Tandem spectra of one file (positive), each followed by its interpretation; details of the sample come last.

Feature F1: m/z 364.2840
Short, up to 10%	81.0344 [C5H5O+], 86.0973 [C5H12N+], 304.1200, 336.1238, 346.1077, 347.2776
Medium, 10 to 50%	252.1214, 304.2640 [C20H34NO+ (C2H4O2 lost)], 364.2876 [precursor]
Tall, over 50%	286.2536 [C20H32N+ (C2H6O3 lost)], 346.2747 [C22H36NO2+ (H2O lost)]
C22H38NO3+; most likely C22H37NO3 as [M+H]+. No structure assigned. RT = 631 s

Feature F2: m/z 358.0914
Short, up to 10%	81.0709 [C6H9+], 95.0135 [C5H3O2+], 121.0658 [C8H9O+], 177.0555 [C10H9O3+ (C8H7NO4 lost)], 209.0443, 270.0771 [C15H12NO4+ (C3H4O3 lost)], 312.0889 [C17H14NO5+ (CH2O2 lost)], 316.0759, 340.0792
Medium, 10 to 50%	81.0340 [C5H5O+], 86.0968, 166.0861, 229.0628, 298.1082, 312.1272, 340.1197
Tall, over 50%	169.0653 [C12H9O+ (C6H7NO6 lost)], 197.0603 [C13H9O2+ (C5H7NO5 lost)]
Level 4: C18H15NO7 | [M+H]+. RT = 631 s

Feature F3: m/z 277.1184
Medium, 10 to 50%	69.0704 [C5H9+], 161.1329 [C12H17+ (C2N2O4 lost)], 164.0716 [C9H10NO2+ (C5H7NO2 lost)], 218.1179 [C13H16NO2+ (CHNO2 lost)], 260.1285
Tall, over 50%	67.0548 [C5H7+], 81.0703 [C6H9+ (C8H8N2O4 lost)], 93.0705 [C7H9+ (C7H8N2O4 lost)], 95.0859 [C7H11+ (C7H6N2O4 lost)], 107.0859 [C8H11+ (C6H6N2O4 lost)], 109.0289 [C6H5O2+ (C8H12N2O2 lost)], 109.1013 [C8H13+ (C6H4N2O4 lost)], 121.1016 [C9H13+ (C5H4N2O4 lost)], 135.1173 [C10H15+ (C4H2N2O4 lost)], 136.0759 [C8H10NO+ (C6H7NO3 lost)], 149.1324 [C11H17+ (C3N2O4 lost)], 231.0590, 231.1145 [C13H15N2O2+ (CH2O2 lost)]
C14H17N2O4+; most likely C14H16N2O4 as [M+H]+. No structure assigned. RT = 633 s

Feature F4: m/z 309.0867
Short, up to 10%	86.0971, 154.0507 [C7H8NO3+ (C10H5NO lost)], 196.0954, 199.1082, 263.1400, 264.0868
Medium, 10 to 50%	177.0553 [C10H9O3+ (C7H4N2O lost)], 291.0772 [C17H11N2O3+ (H2O lost)]
Tall, over 50%	263.0821 [C16H11N2O2+ (CH2O2 lost)], 281.0931 [C16H13N2O3+ (CO lost)], 309.0880 [precursor]
C17H13N2O4+; most likely C17H12N2O4 as [M+H]+. No structure assigned. RT = 635 s.
Chance of each structure for C17H12N2O4 [M+H]+: Flazin, O=C(O)c1cc2c([nH]c3ccccc32)c(-c2ccc(CO)o2)n1 0.10 | other 0.90

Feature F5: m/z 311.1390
Short, up to 10%	132.1021, 137.0596 [C8H9O2+ (C10H10N2O lost)], 178.1228, 180.1022 [C10H14NO2+ (C8H5NO lost)], 189.1028 [C11H13N2O+ (C7H6O2 lost)], 250.0860, 265.0890, 268.0974 [C16H14NO3+ (C2H5N lost)], 283.0980
Medium, 10 to 50%	86.0972 [C5H12N+], 154.1231, 161.1078 [C10H13N2+ (C8H6O3 lost)], 170.1183, 198.1129, 217.0981 [C12H13N2O2+ (C6H6O lost)], 293.1293 [C18H17N2O2+ (H2O lost)]
Tall, over 50%	152.1075 [C9H14NO+ (C9H5NO2 lost)], 311.1397 [precursor]
C18H19N2O3+; most likely C18H18N2O3 as [M+H]+. No structure assigned. RT = 635 s

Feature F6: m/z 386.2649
Short, up to 10%	81.0341 [C5H5O+], 132.1024 [C6H14NO2+], 231.1701, 298.0745, 299.0921, 322.0813, 350.0786, 368.1525, 369.1082
Medium, 10 to 50%	70.0659 [C4H8N+], 128.1072 [C7H14NO+], 257.0562, 269.1293, 341.1873, 342.1964, 363.1507
Tall, over 50%	72.0816 [C4H10N+], 86.0973 [C5H12N+]
C19H36N3O5+; most likely C19H35N3O5 as [M+H]+. No structure assigned. RT = 636 s

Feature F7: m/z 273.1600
Short, up to 10%	96.0167, 176.0711 [C10H10NO2+ (C6H11N lost)], 177.0750, 188.0430, 200.1441 [C14H18N+ (C2H3NO2 lost)], 245.1651 [C15H21N2O+ (CO lost)], 246.1492 [C15H20NO2+ (HCN lost)], 256.0973, 256.1320
Medium, 10 to 50%	95.0135 [C5H3O2+ (C11H18N2 lost)], 132.0812 [C9H10N+ (C7H11NO2 lost)], 159.0809 [C11H11O+ (C5H10N2O lost)], 160.0760 [C10H10NO+ (C6H11NO lost)], 180.1025 [C10H14NO2+ (C6H7N lost)], 187.0759 [C12H11O2+ (C4H10N2 lost)], 228.1031 [C14H14NO2+ (C2H7N lost)]
Tall, over 50%	86.0972 [C5H12N+ (C11H9NO2 lost)], 273.1600 [precursor]
Level 4: C16H21N2O2+. RT = 637 s

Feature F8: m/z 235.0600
Short, up to 10%	119.0498 [C8H7O+ (C4H4O4 lost)], 120.0808, 149.0120, 175.0752, 175.1483, 176.0145, 189.0904, 190.0871, 193.0502 [C10H9O4+ (C2H2O lost)], 193.9967, 203.0713, 217.0990, 217.1614
Medium, 10 to 50%	153.0188 [C7H5O4+ (C5H6O lost)], 189.0558 [C11H9O3+ (CH2O2 lost)], 217.0503 [C12H9O4+ (H2O lost)]
Tall, over 50%	109.0291 [C6H5O2+ (C6H6O3 lost)], 235.0609 [precursor]
C12H11O5+; most likely C12H10O5 as [M+H]+. No structure assigned. RT = 640 s

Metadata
Source given for the study: cereal vinegar sediment (food)
MS platform: Q Exactive HF-X
Study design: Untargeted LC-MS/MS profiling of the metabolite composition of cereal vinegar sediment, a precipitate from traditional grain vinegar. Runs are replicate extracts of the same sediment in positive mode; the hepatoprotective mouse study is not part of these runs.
Material: cereal vinegar sediment
Method: positive mode, HSS T3, Q Exactive HF-X
Extract: 80% methanol
Data set: LC-MS raw data for cereal vinegar sediments
Tags: cereal vinegar sediment, LC-MS
